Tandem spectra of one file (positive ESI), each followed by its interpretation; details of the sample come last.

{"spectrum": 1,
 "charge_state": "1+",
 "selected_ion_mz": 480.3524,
 "peakList": [[480.352, 69, "C24H50NO8+ (precursor)"], [462.341, 100, "C24H48NO7+ loss of H2O"], [444.328, 29], [342.298, 12, "C20H40NO3+ loss of C4H10O5"], [206.102, 39, "C8H16NO5+"], [149.095, 9], [110.060, 12, "C6H8NO+"], [97.028, 25, "C5H5O2+"], [86.060, 24, "C4H8NO+"], [84.044, 25, "C4H6NO+"], [81.070, 15, "C6H9+"], [81.033, 10, "C5H5O+"], [74.060, 19, "C3H8NO+"], [72.044, 10, "C3H6NO+"], [69.070, 10, "C5H9+"], [69.033, 13, "C4H5O+"], [60.044, 27, "C2H6NO+"], [56.050, 13, "C3H6N+"]]}
-> Likely formula C24H49NO8 ([M+H]+, ion C24H50NO8+). (p = 0.98). It comes off at 388 s.

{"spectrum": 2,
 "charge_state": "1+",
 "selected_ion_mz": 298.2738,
 "peakList": [[280.262, 100, "C18H34NO+ loss of H2O"], [179.034, 10], [134.068, 24], [133.065, 10], [111.888, 6], [111.122, 5], [95.085, 8, "C7H11+"], [93.070, 9, "C7H9+"], [91.037, 6], [83.085, 8, "C6H11+"], [81.070, 17, "C6H9+"], [79.054, 8, "C6H7+"], [69.070, 18, "C5H9+"], [69.033, 5, "C4H5O+"], [67.054, 16, "C5H7+"], [56.050, 10, "C3H6N+"], [55.054, 17, "C4H7+"]]}
-> Likely formula C18H35NO2 ([M+H]+, ion C18H36NO2+). (p = 0.77). It comes off at 389 s.
Structure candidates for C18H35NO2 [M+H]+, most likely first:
  Lepadin D, CCCC(O)CCCCC1CCCC2NC(C)C(O)CC12 0.13
  Cassine, CC(=O)CCCCCCCCCCC1CCC(O)C(C)N1 0.11
  18-aminooctadec-9-enoic acid, NCCCCCCCCC=CCCCCCCCC(=O)O 0.08
  other 0.68

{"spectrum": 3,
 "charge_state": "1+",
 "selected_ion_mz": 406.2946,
 "peakList": [[389.268, 22, "C24H37O4+ loss of NH3"], [371.257, 100, "C24H35O3+ loss of H2O + NH3"], [353.244, 8], [335.239, 7], [325.252, 35, "C23H33O+ loss of CH7NO3"], [313.107, 46], [313.070, 19], [213.163, 9, "C16H21+ loss of C8H19NO4"], [199.148, 8, "C15H19+"], [193.049, 90, "C10H9O4+"], [147.117, 40, "C11H15+"], [145.101, 20, "C11H13+"], [119.086, 10, "C9H11+"], [109.101, 8, "C8H13+"], [107.049, 10, "C7H7O+"], [105.070, 11, "C8H9+"], [95.085, 7, "C7H11+"], [91.054, 6, "C7H7+"]]}
-> Likely formula C24H36O4 ([M+NH4]+, ion C24H40NO4+). Likely class: Steroids and steroid derivatives. (p = 0.99). It comes off at 398 s.
Structure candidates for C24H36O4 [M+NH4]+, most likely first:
  3,12-Diketocholanic acid, CC(CCC(=O)O)C1CCC2C3CCC4CC(=O)CCC4(C)C3CC(=O)C12C 0.48
  3,7-Diketocholanic acid, CC(CCC(=O)O)C1CCC2C3C(=O)CC4CC(=O)CCC4(C)C3CCC12C 0.09
  CC(CCC(=O)O)C1CCC2C3CCC4CCCC(=O)C4(C)C3CC(=O)C12C 0.03
  3,6-Diketocholanic acid, CC(CCC(=O)O)C1CCC2C3CC(=O)C4CC(=O)CCC4(C)C3CCC12C 0.03
  other 0.37

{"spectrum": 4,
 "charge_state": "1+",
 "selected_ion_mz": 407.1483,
 "peakList": [[372.261, 6], [371.256, 8], [325.252, 5], [313.105, 60, "C18H17O5+ loss of C6H6O"], [313.070, 13, "C17H13O6+ loss of C7H10"], [301.070, 4], [283.059, 4], [193.049, 100, "C10H9O4+"], [147.116, 5, "C11H15+"], [145.101, 3]]}
-> Likely formula C24H22O6 ([M+H]+, ion C24H23O6+). (p = 0.93). It comes off at 399 s.

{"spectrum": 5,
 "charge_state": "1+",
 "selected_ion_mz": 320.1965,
 "peakList": [[320.198, 75, "C17H26N3O3+ (precursor)"], [302.185, 5, "C17H24N3O2+ loss of H2O"], [266.911, 4], [231.908, 4], [205.123, 5, "C13H17O2+ loss of C4H9N3O"], [176.083, 15], [174.099, 4], [166.094, 4], [165.091, 100, "C10H13O2+ loss of C7H13N3O"], [164.083, 30, "C10H12O2+•"], [137.096, 13, "C9H13O+ loss of C8H13N3O2"], [136.088, 13, "C9H12O+•"], [121.065, 9, "C8H9O+ loss of C9H17N3O2"], [97.954, 4], [67.054, 5, "C5H7+"], [62.087, 3], [60.044, 6, "C2H6NO+"]]}
-> Ion C17H26N3O3+; neutral C17H25N3O3, RDBE 7; structure open. It comes off at 400 s.

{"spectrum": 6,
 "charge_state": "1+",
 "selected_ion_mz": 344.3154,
 "peakList": [[344.315, 21, "C20H42NO3+ (precursor)"], [308.293, 30, "C20H38NO+ loss of 2 H2O"], [290.284, 3], [278.284, 7, "C19H36N+ loss of CH6O3"], [95.085, 5, "C7H11+"], [94.065, 3], [80.049, 3], [69.070, 4, "C5H9+"], [67.054, 13, "C5H7+"], [60.044, 100, "C2H6NO+"], [57.070, 5, "C4H9+"], [55.054, 3]]}
-> Likely formula C20H41NO3 ([M+H]+, ion C20H42NO3+). (p = 0.96). It comes off at 400 s.

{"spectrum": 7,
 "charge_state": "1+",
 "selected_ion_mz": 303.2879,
 "peakList": [[285.288, 10], [284.285, 9], [249.257, 9, "C18H33+ loss of 3 H2O"], [180.101, 21], [137.132, 17, "C10H17+ loss of C8H22O3"], [125.132, 9, "C9H17+ loss of C9H22O3"], [123.116, 27, "C9H15+ loss of C9H24O3"], [111.116, 20, "C8H15+ loss of C10H24O3"], [109.101, 58, "C8H13+ loss of C10H26O3"], [97.101, 66, "C7H13+"], [95.085, 100, "C7H11+"], [83.085, 72, "C6H11+"], [81.070, 87, "C6H9+"], [71.085, 13, "C5H11+"], [69.070, 60, "C5H9+"], [67.054, 53, "C5H7+"], [57.070, 19, "C4H9+"], [55.054, 56, "C4H7+"]]}
-> Likely formula C18H38O3 ([M+H]+, ion C18H39O3+). Likely class: Fatty Acyls. (p = 0.98). It comes off at 405 s.
Structure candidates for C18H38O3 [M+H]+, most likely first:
  octadecane-1,4,18-triol, OCCCCCCCCCCCCCCC(O)CCCO 0.08
  octadecane-1,9,18-triol, OCCCCCCCCCC(O)CCCCCCCCO 0.03
  other 0.89

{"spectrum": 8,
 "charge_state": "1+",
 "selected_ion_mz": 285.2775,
 "peakList": [[267.268, 7, "C18H35O+ loss of H2O"], [261.893, 8], [151.148, 7, "C11H19+ loss of C7H18O2"], [137.132, 16, "C10H17+ loss of C8H20O2"], [123.116, 26, "C9H15+ loss of C9H22O2"], [111.116, 25, "C8H15+ loss of C10H22O2"], [109.101, 62, "C8H13+ loss of C10H24O2"], [97.101, 56, "C7H13+ loss of C11H24O2"], [95.085, 100, "C7H11+ loss of C11H26O2"], [85.101, 6, "C6H13+"], [83.085, 56, "C6H11+"], [81.070, 95, "C6H9+"], [71.085, 9, "C5H11+"], [71.049, 8, "C4H7O+"], [69.070, 49, "C5H9+"], [67.054, 57, "C5H7+"], [57.070, 22, "C4H9+"], [55.054, 52, "C4H7+"]]}
-> Composition C18H37O2+; not identified further. Likely class: Fatty Acyls. (p = 1.00). It comes off at 405 s.

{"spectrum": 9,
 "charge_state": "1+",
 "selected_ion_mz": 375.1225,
 "peakList": [[375.122, 92, "C23H19O5+ (precursor)"], [367.727, 6], [255.065, 100, "C15H11O4+ loss of C8H8O"], [212.047, 6], [184.052, 7], [182.026, 6], [147.044, 46, "C9H7O2+"], [119.049, 19, "C8H7O+"], [118.049, 10], [107.049, 8, "C7H7O+"], [91.054, 9, "C7H7+"], [72.045, 11]]}
-> Likely formula C23H18O5 ([M+H]+, ion C23H19O5+). (p = 0.94). It comes off at 410 s.
Structure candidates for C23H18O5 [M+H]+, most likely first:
  O=C1CC(c2ccc(O)cc2)Oc2c(C=Cc3ccccc3)c(O)cc(O)c21 0.14
  O=C1CC(c2ccc(O)cc2)Oc2cc(O)c(C=Cc3ccccc3)c(O)c21 0.11
  other 0.75

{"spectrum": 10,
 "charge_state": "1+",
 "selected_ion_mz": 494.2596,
 "peakList": [[413.217, 71, "C21H33O8+ loss of CH7NO3"], [395.207, 12, "C21H31O7+ loss of CH9NO4"], [343.210, 15, "C18H31O6+ loss of C4H9NO5"], [297.205, 72, "C17H29O4+ loss of C5H11NO7"], [279.196, 14, "C17H27O3+"], [237.184, 47, "C15H25O2+"], [165.091, 12, "C10H13O2+"], [135.028, 34, "C4H7O5+"], [121.101, 15, "C9H13+"], [109.101, 21, "C8H13+"], [95.086, 19, "C7H11+"], [89.023, 100, "C3H5O3+"], [81.070, 18, "C6H9+"], [71.086, 12, "C5H11+"], [71.013, 21, "C3H3O2+"], [69.070, 18, "C5H9+"], [68.997, 14, "C3HO2+"], [57.070, 18, "C4H9+"]]}
-> Likely formula C22H36O11 ([M+NH4]+, ion C22H40NO11+). Likely class: Carboxylic acids and derivatives. (p = 0.97). It comes off at 423 s.

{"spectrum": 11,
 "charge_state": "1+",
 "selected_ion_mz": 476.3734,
 "peakList": [[476.373, 100, "C29H50NO4+ (precursor)"], [458.362, 18, "C29H48NO3+ loss of H2O"], [307.359, 5], [118.030, 5], [109.100, 4, "C8H13+"], [81.069, 4, "C6H9+"], [72.044, 10, "C3H6NO+"], [69.070, 4, "C5H9+"], [56.939, 3], [53.064, 4]]}
-> Best ion formula, uncertain: C29H50NO4+. (p = 0.88). It comes off at 429 s.

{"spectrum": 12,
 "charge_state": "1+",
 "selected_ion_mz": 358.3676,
 "peakList": [[358.367, 100, "C22H48NO2+ (precursor)"], [335.948, 3], [111.987, 3], [106.086, 7], [102.091, 5], [90.876, 3], [89.933, 3], [88.075, 16], [71.085, 3, "C5H11+"], [70.065, 9], [63.887, 2], [57.070, 14, "C4H9+"]]}
-> Composition C22H48NO2+; not identified further. (p = 1.00). It comes off at 443 s.

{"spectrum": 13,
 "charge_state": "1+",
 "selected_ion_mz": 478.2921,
 "peakList": [[435.191, 31], [337.273, 100, "C21H37O3+ loss of C2H8NO4P"], [337.236, 10, "C20H33O4+ loss of C3H12NO3P"], [263.238, 10], [165.091, 22, "C10H13O2+"], [125.000, 15], [109.101, 11, "C8H13+"], [104.107, 11], [95.085, 22, "C7H11+"], [93.070, 14, "C7H9+"], [86.096, 11], [83.085, 13, "C6H11+"], [81.070, 29, "C6H9+"], [79.054, 13, "C6H7+"], [69.070, 14, "C5H9+"], [67.054, 31, "C5H7+"], [62.060, 34, "C2H8NO+"], [55.054, 14, "C4H7+"]]}
-> Lipid: LPE 18:2 (C23H44NO7P, [M+H]+). The chain is known only by its carbons and double bonds. It comes off at 443 s.

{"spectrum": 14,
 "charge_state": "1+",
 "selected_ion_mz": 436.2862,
 "peakList": [[373.274, 18], [159.116, 15, "C12H15+"], [157.101, 16, "C12H13+"], [149.096, 100, "C10H13O+"], [145.101, 10, "C11H13+"], [143.085, 14, "C11H11+"], [131.085, 28, "C10H11+"], [129.070, 15, "C10H9+"], [119.085, 14, "C9H11+"], [117.070, 16, "C9H9+"], [107.086, 10, "C8H11+"], [105.070, 13, "C8H9+"], [95.085, 16, "C7H11+"], [93.070, 26, "C7H9+"], [91.054, 25, "C7H7+"], [81.070, 23, "C6H9+"], [79.054, 27, "C6H7+"], [67.054, 25, "C5H7+"]]}
-> Formula C28H37NO3 ([M+H]+), rings plus double bonds: 11. No structure assigned. It comes off at 451 s.

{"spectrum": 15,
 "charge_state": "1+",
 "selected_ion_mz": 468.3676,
 "peakList": [[415.319, 10, "C27H43O3+ loss of 2 H2O + NH3"], [397.310, 7, "C27H41O2+ loss of H9NO3"], [375.289, 15, "C24H39O3+ loss of C3H11NO2"], [191.106, 16, "C12H15O2+"], [177.939, 4], [177.091, 23, "C11H13O2+"], [163.075, 5, "C10H11O2+"], [151.075, 5, "C9H11O2+"], [149.096, 5, "C10H13O+"], [137.060, 100, "C8H9O2+"], [125.837, 3], [109.101, 5, "C8H13+"], [109.065, 5, "C7H9O+"], [95.086, 4], [81.070, 12, "C6H9+"]]}
-> Composition C27H50NO5+; not identified further. (p = 0.92). It comes off at 459 s.

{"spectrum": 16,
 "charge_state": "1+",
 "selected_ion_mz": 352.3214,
 "peakList": [[352.320, 32, "C22H42NO2+ (precursor)"], [335.294, 100, "C22H39O2+ loss of NH3"], [317.283, 10, "C22H37O+ loss of H2O + NH3"], [135.117, 9, "C10H15+"], [123.117, 16, "C9H15+"], [121.102, 12, "C9H13+"], [109.101, 41, "C8H13+"], [107.086, 11, "C8H11+"], [97.101, 15, "C7H13+"], [95.086, 66, "C7H11+"], [93.070, 15, "C7H9+"], [83.086, 27, "C6H11+"], [81.070, 71, "C6H9+"], [79.054, 14, "C6H7+"], [69.070, 36, "C5H9+"], [67.054, 49, "C5H7+"], [55.055, 20, "C4H7+"], [55.018, 15, "C3H3O+"]]}
-> Composition C22H42NO2+; not identified further. Likely class: Fatty Acyls. (p = 1.00). It comes off at 505 s.

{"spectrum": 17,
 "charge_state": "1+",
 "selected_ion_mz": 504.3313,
 "peakList": [[237.112, 12, "C13H17O4+"], [205.087, 8], [201.088, 7], [197.081, 100, "C10H13O4+"], [181.087, 7], [161.132, 7, "C12H17+"], [154.062, 10, "C8H10O3+•"], [151.076, 8, "C9H11O2+"], [121.101, 8, "C9H13+"], [109.101, 14, "C8H13+"], [107.085, 13, "C8H11+"], [105.070, 8, "C8H9+"], [95.085, 30, "C7H11+"], [95.049, 8, "C6H7O+"], [93.070, 14, "C7H9+"], [81.070, 28, "C6H9+"], [69.070, 14, "C5H9+"], [67.054, 10, "C5H7+"]]}
-> Likely formula C29H42O6 ([M+NH4]+, ion C29H46NO6+). (p = 0.91). It comes off at 509 s.

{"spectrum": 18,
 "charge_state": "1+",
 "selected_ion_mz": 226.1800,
 "peakList": [[226.180, 30, "C13H24NO2+ (precursor)"], [209.153, 19, "C13H21O2+ loss of NH3"], [191.143, 21, "C13H19O+ loss of H2O + NH3"], [173.132, 53, "C13H17+ loss of 2 H2O + NH3"], [163.148, 21, "C12H19+ loss of CH5NO2"], [161.969, 35], [131.085, 42, "C10H11+ loss of C3H13NO2"], [121.101, 24, "C9H13+ loss of C4H11NO2"], [117.979, 47], [116.972, 41], [107.085, 49, "C8H11+ loss of C5H13NO2"], [95.085, 76, "C7H11+ loss of C6H13NO2"], [93.070, 40, "C7H9+ loss of C6H15NO2"], [83.085, 20, "C6H11+ loss of C7H13NO2"], [81.070, 100, "C6H9+ loss of C7H15NO2"], [79.054, 31, "C6H7+ loss of C7H17NO2"], [67.054, 54, "C5H7+ loss of C8H17NO2"], [55.055, 24, "C4H7+ loss of C9H17NO2"]]}
-> Composition C13H24NO2+; not identified further. (p = 1.00). It comes off at 531 s.

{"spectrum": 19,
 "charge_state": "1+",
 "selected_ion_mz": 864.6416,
 "peakList": [[583.421, 6], [401.290, 7, "C22H41O6+"], [383.278, 9, "C22H39O5+"], [201.149, 100, "C11H21O3+"], [183.138, 84, "C11H19O2+"], [165.128, 33, "C11H17O+"], [147.117, 22, "C11H15+"], [137.133, 19, "C10H17+"], [127.112, 63, "C8H15O+"], [109.101, 83, "C8H13+"], [107.085, 14, "C8H11+"], [105.070, 8, "C8H9+"], [95.086, 22, "C7H11+"], [85.065, 6, "C5H9O+"], [85.028, 5, "C4H5O2+"], [81.070, 23, "C6H9+"], [67.054, 34, "C5H7+"], [55.055, 5, "C4H7+"]]}
-> Likely formula C46H86O13 ([M+NH4]+, ion C46H90NO13+). (p = 0.91). It comes off at 537 s.

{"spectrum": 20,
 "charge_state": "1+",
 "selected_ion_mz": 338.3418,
 "peakList": [[338.342, 100, "C22H44NO+ (precursor)"], [321.315, 35, "C22H41O+ loss of NH3"], [303.304, 25, "C22H39+ loss of H2O + NH3"], [135.117, 12, "C10H15+"], [121.101, 12, "C9H13+"], [114.091, 13, "C6H12NO+"], [111.117, 18, "C8H15+"], [109.101, 14, "C8H13+"], [97.101, 35, "C7H13+"], [95.086, 32, "C7H11+"], [93.070, 19, "C7H9+"], [83.086, 43, "C6H11+"], [81.070, 25, "C6H9+"], [71.086, 28, "C5H11+"], [69.070, 53, "C5H9+"], [67.054, 15, "C5H7+"], [57.070, 43, "C4H9+"], [55.055, 42, "C4H7+"]]}
-> Likely formula C22H43NO ([M+H]+, ion C22H44NO+). Likely class: Fatty Acyls. (p = 0.96). It comes off at 584 s.

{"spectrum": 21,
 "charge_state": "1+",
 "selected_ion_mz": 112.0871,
 "peakList": [[112.087, 100, "C5H10N3+ (precursor)"], [95.061, 8, "C5H7N2+ loss of NH3"], [85.076, 7, "C4H9N2+ loss of HCN"], [83.061, 3], [71.069, 3], [71.060, 15, "C3H7N2+ loss of C2H3N"], [70.065, 18, "C4H8N+ loss of CH2N2"], [69.045, 2], [68.050, 4, "C4H6N+ loss of CH4N2"], [67.057, 2], [67.029, 2], [64.932, 2], [56.050, 3], [54.034, 2]]}
-> Level 3: C5H9N3 | [M+H]+ | Betazole or isomer | NCCc1cc[nH]n1. It comes off at 593 s.

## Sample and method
Organism or sample type: Mus musculus
Mass spectrometer: Q Exactive
Study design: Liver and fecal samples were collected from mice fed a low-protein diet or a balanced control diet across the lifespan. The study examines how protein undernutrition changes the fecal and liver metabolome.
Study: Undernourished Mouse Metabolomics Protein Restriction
